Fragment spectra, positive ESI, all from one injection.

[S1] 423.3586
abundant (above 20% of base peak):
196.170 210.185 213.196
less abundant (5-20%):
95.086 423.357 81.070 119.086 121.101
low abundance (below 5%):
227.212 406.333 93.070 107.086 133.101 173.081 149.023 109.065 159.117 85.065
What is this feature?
The ion is C25H47N2O3+. (p = 0.95). Retention 614 s.
Fragment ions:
81.070 = C6H9+
93.070 = C7H9+
95.086 = C7H11+
107.086 = C8H11+
119.086 = C9H11+
121.101 = C9H13+
133.101 = C10H13+
196.170 = C12H22NO+
210.185 = C13H24NO+
213.196 = C12H25N2O+
227.212 = C13H27N2O+
406.333 = C25H44NO3+ (NH3 lost)
423.357 = C25H47N2O3+ (precursor)

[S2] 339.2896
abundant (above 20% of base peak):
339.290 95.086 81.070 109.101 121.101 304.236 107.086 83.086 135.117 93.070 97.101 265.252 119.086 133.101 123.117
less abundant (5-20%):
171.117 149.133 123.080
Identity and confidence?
The ion is C21H39O3+. (p = 1.00). Retention 615 s.
Fragment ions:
81.070 = C6H9+
83.086 = C6H11+
93.070 = C7H9+
95.086 = C7H11+
97.101 = C7H13+
107.086 = C8H11+
109.101 = C8H13+
119.086 = C9H11+
121.101 = C9H13+
123.080 = C8H11O+
123.117 = C9H15+
133.101 = C10H13+
135.117 = C10H15+
149.133 = C11H17+
171.117 = C13H15+
265.252 = C18H33O+ (C3H6O2 lost)
339.290 = C21H39O3+ (precursor)
Chance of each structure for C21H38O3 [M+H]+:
Glycidyl oleate, CCCCCCCCC=CCCCCCCCC(=O)OCC1CO1, p=0.12
1,2-dihydroxyhenicosa-12,15-dien-4-one, CCCCCC=CCC=CCCCCCCCC(=O)CC(O)CO, p=0.04
something else, p=0.84

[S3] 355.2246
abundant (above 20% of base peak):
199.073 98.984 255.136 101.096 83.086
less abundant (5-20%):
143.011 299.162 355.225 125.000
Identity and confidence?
C16H36O6P+; most likely C16H35O6P as [M+H]+. No structure assigned. Likely class: Organic phosphoric acids and derivatives. (p = 0.99). Retention 614 s.
Fragment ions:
83.086 = C6H11+
98.984 = H4O4P+
101.096 = C6H13O+
125.000 = C2H6O4P+
143.011 = C2H8O5P+
199.073 = C6H16O5P+
255.136 = C10H24O5P+
299.162 = C12H28O6P+ (C4H8 lost)
355.225 = C16H36O6P+ (precursor)
Chance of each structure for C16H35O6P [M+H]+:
CCCCOCCOP(=O)(OCCCC)OCCOCCCC (in silico), p=0.22
something else, p=0.78

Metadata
Source given for the study: Ocean Environmental Samples
Mass spectrometer: Q Exactive
Method: Q Exactive
Dataset: 220420 EcoHABMBARI0421 EnvMetabOrbi
Keywords: Ocean
